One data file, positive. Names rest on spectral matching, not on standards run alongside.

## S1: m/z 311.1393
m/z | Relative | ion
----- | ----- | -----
107.0498 | 81 | C7H7O+ (*Cc1ccccc1O)
108.0531 | 8 | 
118.0656 | 5 | C8H8N+ (*c1c[nH]c2ccccc12)
130.0657 | 8 | C9H8N+ indolylmethyl (quinolinium)
132.0815 | 3 | C9H10N+ (*Cc1c[nH]c2ccccc12)
144.0811 | 6 | C10H10N+ (C8H9NO3 lost)
146.0604 | 42 | C9H8NO+ (C9H11NO2 lost)
147.0639 | 4 | 
159.0925 | 4 | C10H11N2+ tryptophan immonium
188.0711 | 100 | C11H10NO2+ (*C(Cc1c[nH]c2ccccc12)C(=O)O)
189.0745 | 14 | 
205.0977 | 49 | C11H13N2O2+ (*NC(Cc1c[nH]c2ccccc12)C(=O)O)
206.1011 | 9 | 
294.1133 | 5 | C18H16NO3+ (NH3 lost)
Call: Level 2: C18H18N2O3 | [M+H]+ | c1ccc2[nH]cc(CC(NCc3ccccc3O)C(=O)O)c2c1. Retention time: 486 s.

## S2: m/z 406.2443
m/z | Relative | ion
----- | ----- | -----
70.0659 | 21 | 
81.0704 | 7 | C6H9+
84.0816 | 42 | 
85.0290 | 20 | C4H5O2+
86.0970 | 6 | 
91.0549 | 9 | C7H7+
93.0703 | 7 | C7H9+
95.0863 | 6 | C7H11+
97.0654 | 21 | C6H9O+
102.0919 | 31 | 
107.0493 | 30 | C7H7O+
107.0860 | 29 | C8H11+
120.0811 | 10 | 
129.1025 | 20 | 
133.1018 | 48 | C10H13+
134.1052 | 7 | 
137.0603 | 10 | C8H9O2+
137.0966 | 9 | C9H13O+
145.0500 | 6 | C6H9O4+
166.0871 | 8 | C9H12NO2+
167.0706 | 100 | C9H11O3+
168.0742 | 7 | 
173.1335 | 9 | C13H17+
191.1438 | 46 | C13H19O+
227.1643 | 21 | C13H23O3+ (C6H13NO5 lost)
244.0965 | 11 | 
292.1323 | 7 | 
365.0847 | 26 | 
Call: The ion is C19H36NO8+. Retention time: 472 s.

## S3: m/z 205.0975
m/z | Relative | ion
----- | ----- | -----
69.0342 | 3 | 
81.0343 | 4 | 
85.0292 | 5 | 
97.0292 | 4 | 
116.0533 | 5 | 
118.0657 | 20 | C8H8N+ (C3H5NO2 lost)
120.0813 | 7 | 
127.0392 | 2 | 
132.0811 | 7 | C9H10N+ (C2H3NO2 lost)
143.0737 | 3 | 
144.0811 | 18 | C10H10N+ (CH3NO2 lost)
145.0846 | 2 | 
146.0604 | 86 | C9H8NO+ (C2H5NO lost)
147.0639 | 11 | 
149.0238 | 4 | 
159.0921 | 11 | C10H11N2+ (CH2O2 lost)
160.0765 | 2 | C10H10NO+ (CH3NO lost)
170.0607 | 6 | C11H8NO+ (H2O + NH3 lost)
188.0711 | 100 | C11H10NO2+ (NH3 lost)
189.0745 | 20 | 
205.0983 | 3 | C11H13N2O2+ precursor
Call: [M+H]+ of Tryptophan (C11H12N2O2); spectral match. NC(Cc1c[nH]c2ccccc12)C(=O)O Could also be O=C(O)CNCc1c[nH]c2ccccc12. May be an in-source fragment of S1. Retention time: 486 s.

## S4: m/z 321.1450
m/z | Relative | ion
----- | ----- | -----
70.0660 | 37 | C4H8N+
88.0401 | 46 | C3H6NO2+
91.0551 | 30 | C7H7+
95.0163 | 10 | 
98.0968 | 10 | C6H12N+
107.0497 | 10 | C7H7O+
117.0704 | 47 | C9H9+
120.0809 | 11 | C8H10N+
122.0607 | 72 | C7H8NO+ (C9H13NO4 lost)
136.0761 | 100 | C8H10NO+ (C8H11NO4 lost)
137.0599 | 15 | C8H9O2+ (C8H12N2O3 lost)
137.0791 | 12 | 
138.0553 | 14 | C7H8NO2+ (C9H13NO3 lost)
145.0653 | 18 | C10H9O+ (C6H12N2O4 lost)
150.0554 | 58 | C8H8NO2+ (C8H13NO3 lost)
161.0596 | 13 | C10H9O2+ (C6H12N2O3 lost)
168.0661 | 19 | C8H10NO3+ (C8H11NO2 lost)
171.0446 | 42 | C11H7O2+ (C5H14N2O3 lost)
174.0880 | 18 | 
215.0822 | 13 | C12H11N2O2+ (C4H10O3 lost)
215.1176 | 11 | 
240.0667 | 10 | C14H10NO3+ (C2H11NO2 lost)
258.0762 | 10 | 
261.1235 | 11 | 
276.0876 | 15 | C14H14NO5+ (C2H7N lost)
286.0710 | 13 | 
304.0826 | 9 | 
304.1179 | 13 | 
Call: The ion is C16H21N2O5+. Retention time: 482 s.
Ranked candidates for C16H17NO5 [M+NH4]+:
- O=C(O)C(Cc1ccc(O)c(O)c1)NCc1ccccc1O (0.15)
- something else (0.85)

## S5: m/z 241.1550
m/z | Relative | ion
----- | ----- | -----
61.0293 | 5 | C2H5O2+ (C10H16N2O lost)
70.0658 | 2 | C4H8N+ (C8H13NO3 lost)
81.0343 | 9 | C5H5O+ (C7H16N2O2 lost)
81.0706 | 3 | C6H9+ (C6H12N2O3 lost)
93.0373 | 10 | 
96.0814 | 3 | C6H10N+ (C6H11NO3 lost)
107.0496 | 4 | C7H7O+ (C5H14N2O2 lost)
110.0604 | 3 | C6H8NO+ (C6H13NO2 lost)
121.0764 | 3 | C7H9N2+ (C5H12O3 lost)
134.0843 | 8 | C8H10N2+•
136.0621 | 5 | 
150.1157 | 2 | 
151.1235 | 4 | C9H15N2+ (C3H6O3 lost)
162.0792 | 3 | 
163.0864 | 2 | C9H11N2O+ (C3H10O2 lost)
163.1234 | 31 | C10H15N2+ (C2H6O3 lost)
164.1268 | 4 | 
175.1236 | 4 | C11H15N2+ (CH6O3 lost)
177.1392 | 23 | C11H17N2+ (CH2O2 + H2O lost)
178.1428 | 4 | 
179.1190 | 6 | C10H15N2O+ (C2H6O2 lost)
193.1341 | 8 | C11H17N2O+ (CH4O2 lost)
205.1341 | 56 | C12H17N2O+ (2 H2O lost)
206.1373 | 10 | 
223.1449 | 30 | C12H19N2O2+ (H2O lost)
224.0928 | 3 | 
224.1478 | 4 | 
241.1554 | 100 | C12H21N2O3+ precursor
Call: C12H21N2O3+; most likely C12H20N2O3 as [M+H]+. No structure assigned. Retention time: 486 s.
Ranked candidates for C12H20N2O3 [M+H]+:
- 4-(5-butylpyrazin-2-yl)butane-1,2,3-triol, CCCCc1cnc(CC(O)C(O)CO)cn1 (0.21)
- 4-(6-butylpyrazin-2-yl)butane-1,2,3-triol, CCCCc1cncc(CC(O)C(O)CO)n1 (0.11)
- something else (0.68)

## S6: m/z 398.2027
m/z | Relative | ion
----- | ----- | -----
67.0551 | 14 | C5H7+
69.0343 | 2 | 
81.0705 | 2 | 
85.0292 | 11 | C4H5O2+
97.0291 | 3 | 
109.1018 | 37 | C8H13+
110.1050 | 3 | 
119.0861 | 3 | 
127.0393 | 2 | 
137.0967 | 3 | 
155.1069 | 25 | C9H15O2+
156.1105 | 3 | 
173.1177 | 100 | C9H17O3+
174.1211 | 11 | 
201.1126 | 34 | C10H17O4+ (C6H15NO6 lost)
202.1162 | 3 | 
219.1232 | 55 | C10H19O5+ (C6H13NO5 lost)
220.1266 | 7 | 
Call: C16H32NO10+; most likely C16H28O10 as [M+NH4]+. No structure assigned. Retention time: 483 s.

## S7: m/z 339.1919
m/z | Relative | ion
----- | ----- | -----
70.0660 | 16 | C4H8N+
74.0608 | 63 | C3H8NO+
86.0971 | 19 | C5H12N+
88.0400 | 24 | C3H6NO2+
91.0548 | 12 | C7H7+
96.0815 | 7 | C6H10N+
107.0497 | 100 | C7H7O+
108.0530 | 8 | 
117.0704 | 22 | C9H9+
132.1023 | 24 | C6H14NO2+
134.0453 | 5 | C4H8NO4+
145.0652 | 7 | C10H9O+ (C7H18N2O4 lost)
156.1022 | 6 | C8H14NO2+ (C9H13NO3 lost)
161.0598 | 5 | C10H9O2+ (C7H18N2O3 lost)
171.0444 | 21 | C11H7O2+ (C6H20N2O3 lost)
187.1446 | 17 | C9H19N2O2+ (C8H8O3 lost)
202.1075 | 8 | C9H16NO4+ (C8H11NO lost)
212.0919 | 5 | C10H14NO4+ (C7H13NO lost)
230.1026 | 10 | C10H16NO5+ (C7H11N lost)
233.1500 | 96 | C10H21N2O4+ (C7H6O lost)
234.1535 | 13 | 
276.0877 | 5 | 
286.0719 | 10 | 
294.0974 | 6 | 
304.0827 | 12 | 
322.0931 | 9 | 
322.1296 | 6 | 
339.1915 | 15 | C17H27N2O5+ precursor
Call: C17H27N2O5+; most likely C17H26N2O5 as [M+H]+. No structure assigned. Retention time: 484 s.

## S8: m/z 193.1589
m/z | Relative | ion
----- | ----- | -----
67.0550 | 11 | C5H7+ (C8H14O lost)
79.0550 | 6 | C6H7+ (C7H14O lost)
81.0706 | 7 | C6H9+ (C7H12O lost)
82.0659 | 6 | 
85.0655 | 21 | C5H9O+ (C8H12 lost)
91.0549 | 5 | C7H7+ (C6H14O lost)
93.0706 | 12 | C7H9+ (C6H12O lost)
95.0862 | 9 | C7H11+ (C6H10O lost)
98.0608 | 10 | 
99.0811 | 100 | C6H11O+ (C7H10 lost)
100.0844 | 8 | 
105.0707 | 9 | C8H9+ (C5H12O lost)
107.0862 | 12 | C8H11+ (C5H10O lost)
108.0451 | 8 | 
109.1018 | 32 | C8H13+ (C5H8O lost)
119.0862 | 10 | C9H11+ (C4H10O lost)
133.1017 | 17 | C10H13+ (C3H8O lost)
135.0445 | 9 | 
135.1172 | 19 | C10H15+ (C3H6O lost)
137.0964 | 14 | C9H13O+ (C4H8 lost)
147.0811 | 8 | 
148.0752 | 5 | 
148.1124 | 14 | 
151.1123 | 6 | C10H15O+ (C3H6 lost)
166.1230 | 17 | 
175.1487 | 5 | C13H19+ (H2O lost)
176.0708 | 8 | 
193.1590 | 58 | C13H21O+ precursor
Call: The ion is C13H21O+. Retention time: 479 s.

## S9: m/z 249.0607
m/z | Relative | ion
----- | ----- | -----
55.0186 | 4 | 
57.0344 | 8 | C3H5O+ (C6H8O7 lost)
61.0292 | 8 | C2H5O2+ (C7H8O6 lost)
69.0343 | 61 | C4H5O+ (C5H8O7 lost)
71.0500 | 10 | C4H7O+ (C5H6O7 lost)
73.0292 | 7 | C3H5O2+ (C6H8O6 lost)
81.0342 | 35 | C5H5O+ (C4H8O7 lost)
85.0291 | 100 | C4H5O2+ (C5H8O6 lost)
86.0324 | 7 | 
87.0084 | 52 | C3H3O3+ (C6H10O5 lost)
97.0291 | 57 | C5H5O2+ (C4H8O6 lost)
98.0323 | 5 | 
99.0448 | 24 | C5H7O2+ (C4H6O6 lost)
105.0189 | 41 | C3H5O4+ (C6H8O4 lost)
109.0290 | 26 | C6H5O2+ (C3H8O6 lost)
127.0395 | 60 | C6H7O3+ (C3H6O5 lost)
128.0428 | 6 | 
129.0190 | 4 | C5H5O4+ (C4H8O4 lost)
145.0501 | 11 | C6H9O4+ (C3H4O4 lost)
149.0744 | 4 | 
154.0866 | 5 | 
159.0291 | 7 | C6H7O5+ (C3H6O3 lost)
190.0866 | 12 | 
191.0942 | 8 | 
204.1025 | 5 | 
231.0507 | 6 | C9H11O7+ (H2O lost)
231.1171 | 5 | 
232.0966 | 4 | 
Call: The ion is C9H13O8+. Retention time: 478 s.

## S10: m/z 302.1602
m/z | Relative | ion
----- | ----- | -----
57.0343 | 2 | C3H5O+
61.0293 | 7 | C2H5O2+
69.0343 | 10 | C4H5O+
73.0293 | 4 | C3H5O2+
81.0343 | 5 | C5H5O+
85.0292 | 100 | C4H5O2+
86.0326 | 6 | 
87.0449 | 3 | C4H7O2+
91.0396 | 7 | C3H7O3+
97.0291 | 22 | C5H5O2+
99.0447 | 4 | C5H7O2+
105.0705 | 6 | C8H9+ (C6H15NO6 lost)
109.0291 | 7 | C6H5O2+ (C8H19NO4 lost)
127.0395 | 28 | C6H7O3+ (C8H17NO3 lost)
128.0427 | 3 | 
145.0500 | 58 | C6H9O4+ (C8H15NO2 lost)
146.0535 | 5 | 
163.0605 | 21 | C6H11O5+ (C8H13NO lost)
180.0875 | 5 | C6H14NO5+ (C8H10O lost)
284.1120 | 5 | 
285.1359 | 6 | 
286.1388 | 2 | 
Call: [M+NH4]+, C14H20O6, OCC1OC(OCCc2ccccc2)C(O)C(O)C1O, Phenylethyl 2-Glucoside [level 2] Regioisomers cannot be ruled out by MS2. Retention time: 471 s.

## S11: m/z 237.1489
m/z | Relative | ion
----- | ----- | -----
57.0344 | 15 | C3H5O+ (C11H16O2 lost)
67.0551 | 22 | C5H7+ (C9H14O3 lost)
71.0499 | 18 | C4H7O+ (C10H14O2 lost)
79.0550 | 27 | C6H7+ (C8H14O3 lost)
81.0707 | 23 | C6H9+ (C8H12O3 lost)
87.0447 | 21 | C4H7O2+ (C10H14O lost)
91.0549 | 23 | C7H7+ (C7H14O3 lost)
93.0706 | 39 | C7H9+ (C7H12O3 lost)
95.0862 | 24 | C7H11+ (C7H10O3 lost)
97.0655 | 23 | C6H9O+ (C8H12O2 lost)
105.0705 | 20 | C8H9+ (C6H12O3 lost)
107.0861 | 35 | C8H11+ (C6H10O3 lost)
111.0447 | 59 | C6H7O2+ (C8H14O lost)
117.0702 | 17 | C9H9+ (C5H12O3 lost)
119.0861 | 39 | C9H11+ (C5H10O3 lost)
121.0654 | 19 | C8H9O+ (C6H12O2 lost)
131.0861 | 24 | C10H11+ (C4H10O3 lost)
135.0809 | 26 | C9H11O+ (C5H10O2 lost)
145.1016 | 16 | C11H13+ (C3H8O3 lost)
147.0803 | 23 | C10H11O+ (C4H10O2 lost)
153.0913 | 25 | C9H13O2+ (C5H8O lost)
159.1172 | 15 | C12H15+ (C2H6O3 lost)
163.1122 | 20 | C11H15O+ (C3H6O2 lost)
173.1329 | 34 | C13H17+ (CH2O2 + H2O lost)
191.1436 | 22 | C13H19O+ (CH2O2 lost)
201.1279 | 23 | C14H17O+ (2 H2O lost)
219.1385 | 50 | C14H19O2+ (H2O lost)
237.1485 | 100 | C14H21O3+ precursor
Call: The ion is C14H21O3+. Retention time: 483 s.

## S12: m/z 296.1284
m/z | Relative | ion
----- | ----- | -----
130.0656 | 4 | C9H8N+ (C9H10O3 lost)
137.0601 | 100 | C8H9O2+ (C10H9NO lost)
138.0634 | 9 | 
158.0605 | 13 | C10H8NO+ (C8H10O2 lost)
159.0683 | 78 | C10H9NO+•
160.0754 | 15 | 
296.1288 | 81 | C18H18NO3+ precursor
Call: C18H18NO3+; most likely C18H17NO3 as [M+H]+. No structure assigned. Retention time: 477 s.

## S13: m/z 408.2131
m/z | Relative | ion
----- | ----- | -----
60.0452 | 3 | 
70.0659 | 17 | C4H8N+
72.0816 | 8 | C4H10N+
87.0559 | 3 | 
99.0812 | 10 | C6H11O+
107.0497 | 59 | C7H7O+
108.0530 | 5 | 
114.0921 | 3 | 
116.0711 | 100 | C5H10NO2+
117.0749 | 5 | 
133.1017 | 5 | C10H13+
159.1132 | 31 | C7H15N2O2+
160.1166 | 3 | 
183.0664 | 2 | 
187.1081 | 16 | C8H15N2O3+
193.1593 | 12 | C13H21O+
194.1627 | 2 | 
211.1329 | 2 | 
247.0584 | 6 | 
293.1484 | 5 | 
302.1717 | 17 | C13H24N3O5+ (C7H6O lost)
303.1743 | 3 | 
408.2147 | 11 | C20H30N3O6+ precursor
Call: C20H30N3O6+; most likely C20H29N3O6 as [M+H]+. No structure assigned. Retention time: 478 s.

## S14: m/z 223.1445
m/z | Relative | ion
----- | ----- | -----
58.0660 | 3 | C3H8N+ (C9H11NO2 lost)
60.0816 | 2 | C3H10N+ (C9H9NO2 lost)
79.0550 | 3 | C6H7+ (C6H12N2O2 lost)
81.0342 | 3 | C5H5O+ (C7H14N2O lost)
91.0550 | 3 | C7H7+ (C5H12N2O2 lost)
93.0706 | 10 | C7H9+ (C5H10N2O2 lost)
95.0611 | 3 | C5H7N2+ (C7H12O2 lost)
108.0687 | 4 | C6H8N2+•
109.0767 | 10 | C6H9N2+ (C6H10O2 lost)
119.0495 | 2 | C8H7O+ (C4H12N2O lost)
120.0688 | 2 | C7H8N2+•
121.0653 | 6 | C8H9O+ (C4H10N2O lost)
125.0477 | 5 | C6H7NO2+•
135.0812 | 1 | C9H11O+ (C3H8N2O lost)
149.1078 | 1 | C9H13N2+ (C3H6O2 lost)
159.9698 | 1 | 
164.0710 | 3 | C9H10NO2+ (C3H9N lost)
165.0551 | 10 | 
166.0746 | 1 | 
177.1393 | 15 | C11H17N2+ (CH2O2 lost)
177.9570 | 1 | 
178.0870 | 2 | C10H12NO2+ (C2H7N lost)
178.1425 | 3 | 
188.0711 | 1 | 
206.0273 | 2 | 
206.0816 | 3 | 
207.0648 | 1 | 
223.1448 | 100 | C12H19N2O2+ precursor
Call: The ion is C12H19N2O2+. Retention time: 471 s.

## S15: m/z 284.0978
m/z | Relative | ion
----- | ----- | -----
61.0291 | 5 | C2H5O2+
69.0342 | 23 | C4H5O+
70.0658 | 10 | 
73.0292 | 18 | C3H5O2+
81.0343 | 23 | C5H5O+
81.0704 | 5 | C6H9+
85.0292 | 100 | C4H5O2+ (C5H13NO7 lost)
87.0085 | 18 | C3H3O3+ (C6H15NO6 lost)
89.0604 | 11 | C4H9O2+ (C5H9NO7 lost)
95.0862 | 6 | C7H11+ (C2H7NO9 lost)
97.0291 | 44 | C5H5O2+ (C4H13NO7 lost)
99.0447 | 21 | C5H7O2+ (C4H11NO7 lost)
105.0188 | 59 | C3H5O4+ (C6H13NO5 lost)
105.0702 | 11 | C8H9+ (CH9NO9 lost)
107.0495 | 12 | C7H7O+ (C2H11NO8 lost)
109.0294 | 21 | C6H5O2+ (C3H13NO7 lost)
112.0762 | 8 | 
114.9617 | 12 | 
121.0650 | 16 | C8H9O+ (CH9NO8 lost)
127.0394 | 93 | C6H7O3+ (C3H11NO6 lost)
128.0424 | 5 | 
145.0499 | 60 | C6H9O4+ (C3H9NO5 lost)
152.1075 | 5 | 
159.0290 | 22 | C6H7O5+ (C3H11NO4 lost)
231.0504 | 25 | C9H11O7+ (2 H2O + NH3 lost)
249.0611 | 10 | C9H13O8+ (H2O + NH3 lost)
267.1166 | 11 | 
284.1013 | 13 | C9H18NO9+ precursor
Call: C9H18NO9+; most likely C9H14O9 as [M+NH4]+. No structure assigned. Retention time: 479 s.
Ranked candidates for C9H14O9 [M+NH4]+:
- O=C(O)CC(=O)OCC1OC(O)C(O)C(O)C1O (0.21)
- something else (0.79)

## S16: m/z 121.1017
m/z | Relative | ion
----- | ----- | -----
53.0394 | 6 | C4H5+ (C5H8 lost)
55.0551 | 2 | 
65.0393 | 4 | C5H5+ (C4H8 lost)
67.0551 | 7 | C5H7+ (C4H6 lost)
79.0550 | 38 | C6H7+ (C3H6 lost)
80.0502 | 5 | 
80.0582 | 4 | 
81.0343 | 4 | 
91.0550 | 31 | C7H7+ (C2H6 lost)
92.0583 | 5 | 
93.0454 | 9 | 
93.0706 | 100 | C7H9+ (C2H4 lost)
94.0418 | 4 | 
94.0657 | 25 | 
94.0738 | 14 | 
95.0499 | 9 | 
103.0549 | 23 | 
104.0504 | 2 | 
105.0705 | 43 | C8H9+ (CH4 lost)
119.0861 | 5 | 
121.1017 | 79 | C9H13+ precursor
Call: The ion is C9H13+. Retention time: 474 s.

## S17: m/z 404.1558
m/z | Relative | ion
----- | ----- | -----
69.0342 | 10 | C4H5O+
81.0342 | 11 | C5H5O+
85.0292 | 22 | C4H5O2+
91.0550 | 100 | C7H7+
92.0582 | 7 | 
97.0292 | 24 | C5H5O2+
99.0449 | 13 | C5H7O2+
107.0498 | 58 | C7H7O+
107.0609 | 8 | 
109.0292 | 30 | C6H5O2+
117.0702 | 32 | C9H9+
127.0395 | 12 | C6H7O3+
137.0600 | 9 | C8H9O2+
145.0501 | 10 | C6H9O4+
145.0654 | 73 | C10H9O+
146.0685 | 7 | 
161.0602 | 17 | C10H9O2+
171.0440 | 7 | C11H7O2+
179.0708 | 78 | C10H11O3+
180.0739 | 7 | 
189.0550 | 52 | C11H9O3+
190.0581 | 9 | 
207.0658 | 51 | C11H11O4+ (C6H15NO6 lost)
208.0685 | 8 | 
225.0774 | 35 | C11H13O5+ (C6H13NO5 lost)
243.0774 | 8 | 
287.0912 | 7 | 
369.1187 | 15 | C17H21O9+ (H2O + NH3 lost)
Call: The ion is C17H26NO10+. Retention time: 471 s.

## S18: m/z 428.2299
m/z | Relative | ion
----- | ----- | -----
60.0566 | 11 | 
70.0660 | 94 | C4H8N+
72.0815 | 7 | C4H10N+
86.0971 | 5 | C5H12N+
87.0450 | 3 | 
89.0606 | 3 | 
98.0608 | 8 | C5H8NO+
103.0395 | 5 | C4H7O3+
107.0498 | 62 | C7H7O+
108.0531 | 6 | 
112.0875 | 16 | C5H10N3+
116.0711 | 15 | C5H10NO2+
120.0815 | 13 | C8H10N+
126.0559 | 2 | 
140.0822 | 5 | C6H10N3O+
158.0937 | 5 | C6H12N3O2+
162.0772 | 3 | 
175.1197 | 22 | C6H15N4O2+
254.0826 | 3 | 
263.1396 | 12 | C14H19N2O3+ (C8H11N3O lost)
266.0817 | 10 | C16H12NO3+ (C6H18N4O lost)
281.1622 | 3 | 
305.1607 | 13 | 
322.1880 | 29 | C15H24N5O3+ (C7H6O lost)
323.1907 | 6 | 
326.1040 | 6 | 
385.1432 | 8 | 
428.2322 | 100 | C22H30N5O4+ precursor
Call: C22H30N5O4+; most likely C22H29N5O4 as [M+H]+. No structure assigned. Retention time: 472 s.

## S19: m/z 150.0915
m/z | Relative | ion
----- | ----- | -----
67.0552 | 1 | C5H7+ (C4H5NO lost)
79.0549 | 1 | 
81.0705 | 1 | C6H9+ (C3H3NO lost)
91.0549 | 1 | 
93.0705 | 1 | 
105.0705 | 1 | C8H9+ (CH3NO lost)
107.0735 | 2 | 
108.0814 | 24 | C7H10N+ (C2H2O lost)
109.0484 | 1 | 
109.0847 | 3 | 
122.0969 | 7 | C8H12N+ (CO lost)
123.1004 | 1 | 
132.0812 | 1 | 
133.1019 | 1 | 
135.0681 | 1 | 
150.0917 | 100 | C9H12NO+ precursor
Call: The ion is C9H12NO+. Retention time: 477 s.

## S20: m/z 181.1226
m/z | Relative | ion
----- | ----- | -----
57.0708 | 18 | C4H9+ (C7H8O2 lost)
67.0551 | 6 | C5H7+ (C6H10O2 lost)
79.0549 | 12 | C6H7+ (C5H10O2 lost)
81.0342 | 14 | C5H5O+ (C6H12O lost)
81.0707 | 14 | C6H9+ (C5H8O2 lost)
83.0499 | 36 | C5H7O+ (C6H10O lost)
91.0550 | 7 | C7H7+ (C4H10O2 lost)
93.0705 | 18 | C7H9+ (C4H8O2 lost)
95.0498 | 17 | C6H7O+ (C5H10O lost)
97.0655 | 23 | C6H9O+ (C5H8O lost)
107.0861 | 14 | C8H11+ (C3H6O2 lost)
112.9674 | 10 | 
121.0649 | 14 | C8H9O+ (C3H8O lost)
121.1017 | 36 | C9H13+ (C2H4O2 lost)
122.0607 | 9 | 
125.0602 | 77 | C7H9O2+ (C4H8 lost)
126.0633 | 8 | 
130.9778 | 7 | 
135.0805 | 6 | C9H11O+ (C2H6O lost)
135.0918 | 6 | 
135.1173 | 11 | C10H15+ (CH2O2 lost)
136.0760 | 22 | 
137.0602 | 22 | C8H9O2+ (C3H8 lost)
145.1017 | 12 | C11H13+ (2 H2O lost)
163.1121 | 100 | C11H15O+ (H2O lost)
164.0708 | 22 | 
164.1165 | 17 | 
181.1222 | 50 | C11H17O2+ precursor
Call: The ion is C11H17O2+. Retention time: 486 s.

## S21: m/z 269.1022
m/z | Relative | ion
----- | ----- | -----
57.0344 | 4 | 
75.0450 | 2 | 
89.0391 | 4 | 
107.0500 | 2 | 
117.0341 | 13 | C8H5O+ (C5H12O5 lost)
135.0447 | 3 | 
144.0812 | 4 | 
145.0289 | 47 | C9H5O2+ (C4H12O4 lost)
146.0323 | 5 | 
149.0601 | 7 | C9H9O2+ (C4H8O4 lost)
163.0396 | 4 | 
177.0551 | 100 | C10H9O3+ (C3H8O3 lost)
178.0584 | 12 | 
182.0839 | 2 | 
195.0657 | 14 | C10H11O4+ (C3H6O2 lost)
215.0712 | 3 | 
251.0924 | 5 | C13H15O5+ (H2O lost)
Call: C13H17O6+; most likely C13H16O6 as [M+H]+. No structure assigned. Retention time: 478 s.
Ranked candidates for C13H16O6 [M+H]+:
- COc1cc(C=CC(=O)O)ccc1OCC(O)CO (0.14)
- something else (0.86)

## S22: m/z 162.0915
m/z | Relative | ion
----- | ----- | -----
58.0297 | 6 | C2H4NO+ (C8H8 lost)
60.0453 | 16 | C2H6NO+ (C8H6 lost)
61.0293 | 4 | 
69.0343 | 10 | C4H5O+ (C6H7N lost)
79.0549 | 3 | C6H7+ (C4H5NO lost)
80.0502 | 4 | C5H6N+ (C5H6O lost)
81.0342 | 6 | C5H5O+ (C5H7N lost)
84.0451 | 5 | C4H6NO+ (C6H6 lost)
85.0291 | 35 | 
86.0244 | 11 | 
93.0706 | 4 | C7H9+ (C3H3NO lost)
97.0291 | 8 | 
98.0607 | 7 | C5H8NO+ (C5H4 lost)
103.0548 | 24 | C8H7+ (C2H5NO lost)
107.0861 | 5 | C8H11+ (C2HNO lost)
116.0712 | 9 | 
117.0697 | 4 | C9H9+ (CH3NO lost)
120.0813 | 26 | C8H10N+ (C2H2O lost)
121.0846 | 3 | 
121.1018 | 4 | 
126.0554 | 9 | 
127.0394 | 4 | 
131.0496 | 55 | C9H7O+ (CH5N lost)
134.0968 | 8 | C9H12N+ (CO lost)
135.1172 | 4 | 
144.0656 | 28 | 
144.0807 | 5 | C10H10N+ (H2O lost)
162.0914 | 100 | C10H12NO+ precursor
Call: The ion is C10H12NO+. Retention time: 474 s.

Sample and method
Organism or sample type: Cyrtopodium glutiniferum
Mass spectrometer: Q Exactive Plus
Preparation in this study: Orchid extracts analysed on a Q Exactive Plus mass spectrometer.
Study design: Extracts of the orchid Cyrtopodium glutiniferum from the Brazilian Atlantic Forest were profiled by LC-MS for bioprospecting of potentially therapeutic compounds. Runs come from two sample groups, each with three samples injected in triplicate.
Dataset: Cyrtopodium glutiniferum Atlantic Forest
